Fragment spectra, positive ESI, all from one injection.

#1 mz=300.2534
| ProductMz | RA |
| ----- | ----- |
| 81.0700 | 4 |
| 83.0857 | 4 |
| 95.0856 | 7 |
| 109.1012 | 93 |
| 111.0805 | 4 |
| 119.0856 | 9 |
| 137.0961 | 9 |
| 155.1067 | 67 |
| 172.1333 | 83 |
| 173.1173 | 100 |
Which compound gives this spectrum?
Peaks explained: 173.1173 C9H17O3+, 109.1012 C8H13+. The ion is C17H34NO3+. Estimated probability 0.97. RT = 10.2 min

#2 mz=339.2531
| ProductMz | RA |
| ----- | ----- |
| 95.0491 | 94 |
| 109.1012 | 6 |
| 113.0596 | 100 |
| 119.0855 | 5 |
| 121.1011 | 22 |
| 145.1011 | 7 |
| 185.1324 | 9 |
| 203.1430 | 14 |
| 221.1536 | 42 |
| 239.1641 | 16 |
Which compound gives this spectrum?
Fragments: 221.1536 C14H21O2+, 113.0596 C6H9O2+, 95.0491 C6H7O+. C20H35O4+; most likely C20H34O4 as [M+H]+. No structure assigned. Estimated probability 0.88. RT = 10.2 min

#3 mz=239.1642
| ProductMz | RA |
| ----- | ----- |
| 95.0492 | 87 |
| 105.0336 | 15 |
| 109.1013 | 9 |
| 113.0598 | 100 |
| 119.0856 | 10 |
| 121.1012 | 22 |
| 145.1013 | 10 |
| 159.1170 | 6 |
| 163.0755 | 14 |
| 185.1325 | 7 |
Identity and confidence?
Fragment formulas: 113.0598 C6H9O2+, 95.0492 C6H7O+. The ion is C14H23O3+. Estimated probability 1.00. Co-elutes with scan 2, which gives this ion as a fragment: possibly formed in the source. RT = 10.2 min

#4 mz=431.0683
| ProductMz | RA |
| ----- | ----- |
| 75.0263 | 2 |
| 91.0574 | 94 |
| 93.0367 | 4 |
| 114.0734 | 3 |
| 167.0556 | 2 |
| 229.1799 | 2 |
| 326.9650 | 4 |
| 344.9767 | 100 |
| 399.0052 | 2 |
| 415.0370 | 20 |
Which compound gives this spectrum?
Not annotated. RT = 10.3 min

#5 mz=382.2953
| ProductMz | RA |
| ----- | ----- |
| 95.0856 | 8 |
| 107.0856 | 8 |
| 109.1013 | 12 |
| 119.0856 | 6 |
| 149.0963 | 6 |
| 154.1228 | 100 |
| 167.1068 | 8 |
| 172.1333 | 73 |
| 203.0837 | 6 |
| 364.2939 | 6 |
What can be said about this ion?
Peaks explained: 172.1333 C9H18NO2+, 167.1068 C10H15O2+, 154.1228 C9H16NO+, 109.1013 C8H13+, 107.0856 C8H11+, 95.0856 C7H11+. The ion is C22H40NO4+. Estimated probability 0.99. RT = 10.3 min

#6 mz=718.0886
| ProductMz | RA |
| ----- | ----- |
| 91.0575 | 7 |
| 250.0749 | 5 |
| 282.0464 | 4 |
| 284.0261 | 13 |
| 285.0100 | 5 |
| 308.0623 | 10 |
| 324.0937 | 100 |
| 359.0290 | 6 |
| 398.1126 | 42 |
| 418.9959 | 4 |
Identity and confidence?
Unknown. RT = 10.3 min

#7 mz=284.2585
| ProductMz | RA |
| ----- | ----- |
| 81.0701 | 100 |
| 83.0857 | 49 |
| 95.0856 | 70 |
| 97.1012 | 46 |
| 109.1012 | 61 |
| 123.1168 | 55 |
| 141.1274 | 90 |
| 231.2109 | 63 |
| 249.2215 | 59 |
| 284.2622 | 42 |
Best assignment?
Fragment formulas: 249.2215 C17H29O+, 231.2109 C17H27+, 141.1274 C9H17O+, 109.1012 C8H13+, 95.0856 C7H11+, 81.0701 C6H9+. The ion is C17H34NO2+. Estimated probability 1.00. RT = 10.3 min

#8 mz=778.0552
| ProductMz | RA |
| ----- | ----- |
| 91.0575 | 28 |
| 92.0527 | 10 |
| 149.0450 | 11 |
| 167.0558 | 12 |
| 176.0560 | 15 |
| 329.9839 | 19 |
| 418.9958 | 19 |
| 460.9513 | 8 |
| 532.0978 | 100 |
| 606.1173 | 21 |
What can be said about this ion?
Unknown. RT = 10.3 min

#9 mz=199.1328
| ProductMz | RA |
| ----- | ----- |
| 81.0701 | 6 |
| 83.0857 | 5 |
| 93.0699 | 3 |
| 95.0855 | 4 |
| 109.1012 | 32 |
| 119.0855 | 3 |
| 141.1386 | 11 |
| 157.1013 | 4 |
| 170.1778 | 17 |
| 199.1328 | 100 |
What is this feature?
Fragments: 109.1012 C8H13+, 81.0701 C6H9+. The ion is C11H19O3+. Estimated probability 1.00. RT = 10.4 min

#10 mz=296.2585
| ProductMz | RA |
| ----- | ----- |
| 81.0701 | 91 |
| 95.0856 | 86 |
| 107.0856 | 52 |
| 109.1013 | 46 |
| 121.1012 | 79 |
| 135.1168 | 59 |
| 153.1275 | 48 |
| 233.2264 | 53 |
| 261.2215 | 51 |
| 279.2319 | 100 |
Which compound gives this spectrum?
Assigned ions: 279.2319 C18H31O2+, 233.2264 C17H29+, 135.1168 C10H15+, 121.1012 C9H13+, 95.0856 C7H11+, 81.0701 C6H9+. The ion is C18H34NO2+. Estimated probability 1.00. RT = 10.4 min

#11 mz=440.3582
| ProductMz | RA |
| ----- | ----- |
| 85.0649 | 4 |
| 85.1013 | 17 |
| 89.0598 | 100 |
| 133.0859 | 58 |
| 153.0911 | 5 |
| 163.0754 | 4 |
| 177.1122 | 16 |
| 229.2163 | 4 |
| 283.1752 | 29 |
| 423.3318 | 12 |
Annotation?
Fragments: 283.1752 C12H27O7+, 133.0859 C6H13O3+, 89.0598 C4H9O2+, 85.1013 C6H13+. C22H50NO7+; most likely C22H46O7 as [M+NH4]+. No structure assigned. Class: Organooxygen compounds. Estimated probability 0.98. RT = 10.4 min.
Candidates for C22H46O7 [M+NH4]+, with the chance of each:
CCCCCCCCCCOCCOCCOCCOCCOCCOCCO, p=45%
CC(C)CCCCCCCOCCOCCOCCOCCOCCOCCO, p=6%
not listed, p=49%

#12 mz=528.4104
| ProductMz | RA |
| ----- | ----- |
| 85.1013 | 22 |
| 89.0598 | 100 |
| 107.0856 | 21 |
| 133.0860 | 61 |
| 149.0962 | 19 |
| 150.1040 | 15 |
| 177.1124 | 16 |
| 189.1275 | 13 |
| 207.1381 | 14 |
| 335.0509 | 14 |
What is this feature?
C26H58NO9+; most likely C26H54O9 as [M+NH4]+. No structure assigned. Estimated probability 0.92. RT = 10.4 min.
Candidates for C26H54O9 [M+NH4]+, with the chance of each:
CCCCCCCCCCOCCOCCOCCOCCOCCOCCOCCOCCO, p=46%
CC(C)CCCCCCCOCCOCCOCCOCCOCCOCCOCCOCCO, p=5%
not listed, p=49%

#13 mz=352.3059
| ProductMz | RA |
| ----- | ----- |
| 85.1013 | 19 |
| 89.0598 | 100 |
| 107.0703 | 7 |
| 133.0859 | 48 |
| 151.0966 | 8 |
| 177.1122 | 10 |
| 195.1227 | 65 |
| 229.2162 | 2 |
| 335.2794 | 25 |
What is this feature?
Fragment formulas: 335.2794 C18H39O5+, 195.1227 C8H19O5+, 151.0966 C6H15O4+, 85.1013 C6H13+. C18H42NO5+; most likely C18H38O5 as [M+NH4]+. No structure assigned. Class: Organooxygen compounds. Estimated probability 0.99. RT = 10.4 min.
Candidates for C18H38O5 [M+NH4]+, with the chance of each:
2-[2-[2-(2-decoxyethoxy)ethoxy]ethoxy]ethanol, CCCCCCCCCCOCCOCCOCCOCCO, p=37%
2-[2-[2-[2-(8-methylnonoxy)ethoxy]ethoxy]ethoxy]ethanol, CC(C)CCCCCCCOCCOCCOCCOCCO, p=5%
not listed, p=58%

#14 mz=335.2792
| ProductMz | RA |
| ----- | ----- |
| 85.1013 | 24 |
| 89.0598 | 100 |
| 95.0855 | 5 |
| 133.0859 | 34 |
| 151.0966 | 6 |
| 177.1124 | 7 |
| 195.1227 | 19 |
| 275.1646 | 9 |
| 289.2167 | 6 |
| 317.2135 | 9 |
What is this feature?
Assigned ions: 195.1227 C8H19O5+, 151.0966 C6H15O4+, 95.0855 C7H11+, 85.1013 C6H13+. The ion is C18H39O5+. Class: Organooxygen compounds. Estimated probability 1.00. May be an in-source fragment of scan 13. RT = 10.4 min

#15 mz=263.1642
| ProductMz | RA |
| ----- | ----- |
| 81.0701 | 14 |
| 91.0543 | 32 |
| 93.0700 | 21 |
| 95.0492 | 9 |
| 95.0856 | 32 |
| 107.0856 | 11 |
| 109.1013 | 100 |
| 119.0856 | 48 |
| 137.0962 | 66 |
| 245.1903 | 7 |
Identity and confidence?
The ion is C16H23O3+. Estimated probability 1.00. RT = 10.5 min

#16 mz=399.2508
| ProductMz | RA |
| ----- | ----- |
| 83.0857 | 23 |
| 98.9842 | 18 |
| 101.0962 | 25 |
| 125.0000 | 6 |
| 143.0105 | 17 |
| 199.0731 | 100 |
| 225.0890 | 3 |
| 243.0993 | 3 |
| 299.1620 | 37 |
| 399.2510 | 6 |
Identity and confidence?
Fragments: 299.1620 C12H28O6P+, 199.0731 C6H16O5P+, 101.0962 C6H13O+, 83.0857 C6H11+. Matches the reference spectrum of Tri(butoxyethyl)phosphate. Formula C18H39O7P, ion [M+H]+, structure C(CC)COCCOP(=O)(OCCOCCCC)OCCOCCCC. A positional isomer or stereoisomer could give the same spectrum. RT = 10.5 min

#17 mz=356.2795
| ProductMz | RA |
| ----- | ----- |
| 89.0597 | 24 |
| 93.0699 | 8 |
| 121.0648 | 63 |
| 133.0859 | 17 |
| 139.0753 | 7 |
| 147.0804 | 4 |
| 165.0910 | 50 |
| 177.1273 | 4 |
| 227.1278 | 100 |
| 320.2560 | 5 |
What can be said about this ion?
The ion is C20H38NO4+. Class: Benzene and substituted derivatives. Estimated probability 1.00. RT = 10.5 min

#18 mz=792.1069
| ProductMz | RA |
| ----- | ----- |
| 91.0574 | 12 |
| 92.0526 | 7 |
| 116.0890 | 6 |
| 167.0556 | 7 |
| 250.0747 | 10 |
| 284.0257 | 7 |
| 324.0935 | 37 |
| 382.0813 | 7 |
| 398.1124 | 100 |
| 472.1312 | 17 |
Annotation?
Not annotated. RT = 10.5 min

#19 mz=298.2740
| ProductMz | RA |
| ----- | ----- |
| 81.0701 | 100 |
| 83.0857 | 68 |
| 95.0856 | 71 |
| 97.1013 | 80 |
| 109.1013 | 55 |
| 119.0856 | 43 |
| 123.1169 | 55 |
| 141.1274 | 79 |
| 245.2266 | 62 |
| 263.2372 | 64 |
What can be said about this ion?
Not annotated. RT = 10.5 min

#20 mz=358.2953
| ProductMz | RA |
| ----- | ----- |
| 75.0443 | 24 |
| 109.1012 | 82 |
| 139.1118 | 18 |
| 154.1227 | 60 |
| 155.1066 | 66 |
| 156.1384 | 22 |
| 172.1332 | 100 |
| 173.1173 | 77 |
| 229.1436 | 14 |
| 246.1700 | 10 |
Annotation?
The ion is C20H40NO4+. Estimated probability 0.93. RT = 10.6 min

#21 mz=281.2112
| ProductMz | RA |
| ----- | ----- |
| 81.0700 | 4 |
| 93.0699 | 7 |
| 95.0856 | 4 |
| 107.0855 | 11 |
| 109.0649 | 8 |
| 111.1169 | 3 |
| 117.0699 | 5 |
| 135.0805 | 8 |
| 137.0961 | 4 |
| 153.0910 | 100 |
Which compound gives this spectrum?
Fragment formulas: 153.0910 C9H13O2+, 107.0855 C8H11+. The ion is C17H29O3+. Estimated probability 1.00. RT = 10.6 min

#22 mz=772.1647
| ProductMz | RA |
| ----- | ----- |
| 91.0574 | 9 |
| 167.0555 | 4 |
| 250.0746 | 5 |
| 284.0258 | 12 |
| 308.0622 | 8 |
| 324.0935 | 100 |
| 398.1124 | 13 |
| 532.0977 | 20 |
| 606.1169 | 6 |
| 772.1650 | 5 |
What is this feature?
Unassigned. RT = 10.6 min

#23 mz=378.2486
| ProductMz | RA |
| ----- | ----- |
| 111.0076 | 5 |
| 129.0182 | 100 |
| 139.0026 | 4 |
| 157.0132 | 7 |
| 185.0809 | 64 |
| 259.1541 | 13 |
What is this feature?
Fragments: 259.1541 C13H23O5+, 185.0809 C9H13O4+, 129.0182 C5H5O4+. Level 2: Tributyl citrate | C18H32O7 | [M+NH4]+ | CCCCOC(=O)CC(O)(CC(=O)OCCCC)C(=O)OCCCC. RT = 10.6 min

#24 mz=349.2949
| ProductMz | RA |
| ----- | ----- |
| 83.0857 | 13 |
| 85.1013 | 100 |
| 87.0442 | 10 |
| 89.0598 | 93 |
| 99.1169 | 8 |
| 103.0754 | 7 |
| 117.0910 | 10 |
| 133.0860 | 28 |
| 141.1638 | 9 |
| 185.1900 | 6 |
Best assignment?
Main product ions: 141.1638 C10H21+, 117.0910 C6H13O2+, 99.1169 C7H15+, 87.0442 C4H7O2+, 85.1013 C6H13+, 83.0857 C6H11+. The ion is C19H41O5+. Class: Organooxygen compounds. Estimated probability 1.00. RT = 10.7 min

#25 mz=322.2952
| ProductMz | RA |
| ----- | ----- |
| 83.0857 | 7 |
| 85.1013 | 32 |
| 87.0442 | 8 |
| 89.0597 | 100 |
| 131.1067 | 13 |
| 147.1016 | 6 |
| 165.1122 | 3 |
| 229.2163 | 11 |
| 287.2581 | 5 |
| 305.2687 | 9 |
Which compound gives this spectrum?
Main product ions: 131.1067 C7H15O2+, 85.1013 C6H13+. C17H40NO4+; most likely C17H36O4 as [M+NH4]+. No structure assigned. Class: Organooxygen compounds. Estimated probability 0.99. RT = 10.7 min.
Candidates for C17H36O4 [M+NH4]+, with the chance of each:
CCCCCCCCCCOCCOCCOCC(C)O (in silico), p=16%
not listed, p=84%

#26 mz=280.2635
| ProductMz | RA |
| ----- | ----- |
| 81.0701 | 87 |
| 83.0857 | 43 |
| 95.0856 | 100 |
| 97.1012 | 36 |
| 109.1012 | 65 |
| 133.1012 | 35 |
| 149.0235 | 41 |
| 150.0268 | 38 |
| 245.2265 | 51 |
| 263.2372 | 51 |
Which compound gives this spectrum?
The ion is C18H34NO+. Estimated probability 0.99. RT = 10.7 min

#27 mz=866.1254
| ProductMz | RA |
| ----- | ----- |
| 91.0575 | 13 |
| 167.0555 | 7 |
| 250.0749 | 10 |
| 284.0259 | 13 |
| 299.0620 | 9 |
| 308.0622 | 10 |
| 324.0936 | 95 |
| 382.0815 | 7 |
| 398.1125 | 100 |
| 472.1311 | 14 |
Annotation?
Unassigned. RT = 10.7 min

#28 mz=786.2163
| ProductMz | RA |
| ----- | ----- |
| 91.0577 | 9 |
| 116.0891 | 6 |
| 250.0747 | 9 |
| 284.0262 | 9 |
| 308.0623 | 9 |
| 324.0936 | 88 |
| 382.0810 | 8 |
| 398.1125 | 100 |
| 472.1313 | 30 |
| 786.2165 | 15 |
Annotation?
Not annotated. RT = 10.7 min

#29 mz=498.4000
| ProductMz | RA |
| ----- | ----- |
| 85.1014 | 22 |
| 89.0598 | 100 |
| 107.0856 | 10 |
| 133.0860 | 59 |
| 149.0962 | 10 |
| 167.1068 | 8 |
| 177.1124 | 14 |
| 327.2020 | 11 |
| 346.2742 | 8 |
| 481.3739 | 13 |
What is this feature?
Fragment formulas: 133.0860 C6H13O3+, 89.0598 C4H9O2+, 85.1014 C6H13+. C25H56NO8+; most likely C25H52O8 as [M+NH4]+. No structure assigned. Class: Organooxygen compounds. Estimated probability 0.96. RT = 10.7 min.
Candidates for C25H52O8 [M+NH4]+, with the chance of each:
CCCCCCCCCCCOCCOCCOCCOCCOCCOCCOCCO, p=37%
not listed, p=63%

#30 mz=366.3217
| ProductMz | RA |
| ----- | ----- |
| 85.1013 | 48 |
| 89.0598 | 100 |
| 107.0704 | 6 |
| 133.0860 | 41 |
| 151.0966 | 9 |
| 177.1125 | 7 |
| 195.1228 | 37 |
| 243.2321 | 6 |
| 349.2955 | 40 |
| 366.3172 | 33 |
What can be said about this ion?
Peaks explained: 349.2955 C19H41O5+, 195.1228 C8H19O5+, 151.0966 C6H15O4+, 107.0704 C4H11O3+, 85.1013 C6H13+. C19H44NO5+; most likely C19H40O5 as [M+NH4]+. No structure assigned. Class: Organooxygen compounds. Estimated probability 0.98. RT = 10.8 min

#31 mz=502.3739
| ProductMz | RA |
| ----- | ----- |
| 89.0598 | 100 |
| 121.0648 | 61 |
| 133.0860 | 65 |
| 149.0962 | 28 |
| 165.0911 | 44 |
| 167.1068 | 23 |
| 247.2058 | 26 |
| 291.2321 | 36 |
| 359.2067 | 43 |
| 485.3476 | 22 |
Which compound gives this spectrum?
Fragment formulas: 359.2067 C18H31O7+, 165.0911 C10H13O2+, 149.0962 C10H13O+, 121.0648 C8H9O+. The ion is C27H52NO7+. Class: Benzene and substituted derivatives. Estimated probability 1.00. RT = 10.8 min

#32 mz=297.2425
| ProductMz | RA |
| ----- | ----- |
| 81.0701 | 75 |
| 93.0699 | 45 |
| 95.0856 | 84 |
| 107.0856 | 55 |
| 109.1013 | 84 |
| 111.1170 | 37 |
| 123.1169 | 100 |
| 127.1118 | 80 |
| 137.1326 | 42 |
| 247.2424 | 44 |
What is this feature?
Fragment formulas: 123.1169 C9H15+, 95.0856 C7H11+. The ion is C18H33O3+. Estimated probability 0.99. RT = 10.8 min

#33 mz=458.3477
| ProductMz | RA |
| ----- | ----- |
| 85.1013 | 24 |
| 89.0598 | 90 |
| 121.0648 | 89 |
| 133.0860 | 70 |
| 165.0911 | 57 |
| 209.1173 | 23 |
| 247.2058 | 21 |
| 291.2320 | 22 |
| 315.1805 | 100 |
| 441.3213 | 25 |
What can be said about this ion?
Main product ions: 315.1805 C16H27O6+, 121.0648 C8H9O+. The ion is C25H48NO6+. Class: Benzene and substituted derivatives. Estimated probability 1.00. RT = 10.8 min

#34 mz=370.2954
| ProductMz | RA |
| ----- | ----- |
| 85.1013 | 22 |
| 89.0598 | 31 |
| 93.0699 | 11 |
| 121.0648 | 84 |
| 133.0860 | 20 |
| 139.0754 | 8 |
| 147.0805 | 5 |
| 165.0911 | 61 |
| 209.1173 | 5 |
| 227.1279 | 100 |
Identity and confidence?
Fragment formulas: 227.1279 C12H19O4+, 121.0648 C8H9O+. C21H40NO4+; most likely C21H36O4 as [M+NH4]+. No structure assigned. Class: Phenol ethers. Estimated probability 0.99. RT = 10.8 min.
Candidates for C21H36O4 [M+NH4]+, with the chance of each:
CCCCCCC(C)(C)c1ccc(OCCOCCOCCO)cc1, p=29%
not listed, p=71%

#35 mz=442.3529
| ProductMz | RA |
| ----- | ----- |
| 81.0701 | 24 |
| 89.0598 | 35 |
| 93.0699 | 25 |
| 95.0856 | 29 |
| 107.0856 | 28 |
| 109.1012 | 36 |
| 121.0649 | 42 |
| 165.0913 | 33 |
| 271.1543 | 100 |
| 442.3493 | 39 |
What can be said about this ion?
Peaks explained: 271.1543 C14H23O5+, 165.0913 C10H13O2+, 121.0649 C8H9O+, 109.1012 C8H13+. The ion is C25H48NO5+. Estimated probability 0.97. RT = 10.8 min

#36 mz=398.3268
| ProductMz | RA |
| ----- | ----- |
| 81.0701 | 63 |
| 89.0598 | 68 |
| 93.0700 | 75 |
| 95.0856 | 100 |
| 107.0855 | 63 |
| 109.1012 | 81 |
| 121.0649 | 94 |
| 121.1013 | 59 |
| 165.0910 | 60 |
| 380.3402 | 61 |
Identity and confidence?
Assigned ions: 121.0649 C8H9O+, 109.1012 C8H13+, 95.0856 C7H11+. The ion is C23H44NO4+. Estimated probability 0.97. RT = 10.8 min

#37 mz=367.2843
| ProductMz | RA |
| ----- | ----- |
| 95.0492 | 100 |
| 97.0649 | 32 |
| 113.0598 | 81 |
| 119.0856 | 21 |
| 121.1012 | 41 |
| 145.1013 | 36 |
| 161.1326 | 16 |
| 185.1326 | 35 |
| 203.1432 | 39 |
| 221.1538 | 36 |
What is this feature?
Peaks explained: 113.0598 C6H9O2+, 95.0492 C6H7O+. The ion is C22H39O4+. Estimated probability 0.95. RT = 10.8 min

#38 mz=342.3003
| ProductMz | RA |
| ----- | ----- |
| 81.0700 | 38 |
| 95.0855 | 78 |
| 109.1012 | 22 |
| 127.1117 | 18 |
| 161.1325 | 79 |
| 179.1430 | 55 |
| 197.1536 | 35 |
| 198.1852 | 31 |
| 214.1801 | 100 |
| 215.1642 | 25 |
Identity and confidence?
Peaks explained: 214.1801 C12H24NO2+, 161.1325 C12H17+, 95.0855 C7H11+. The ion is C20H40NO3+. Estimated probability 0.91. RT = 10.9 min

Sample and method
Source given for the study: environmental samples
MS platform: Q Exactive
Study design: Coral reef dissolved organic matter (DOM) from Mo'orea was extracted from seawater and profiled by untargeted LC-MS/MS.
Method: Q Exactive LC-MS/MS, PPL extract
Material: seawater DOM (PPL extract)
Setting: coral reef, Mo'orea
Dataset: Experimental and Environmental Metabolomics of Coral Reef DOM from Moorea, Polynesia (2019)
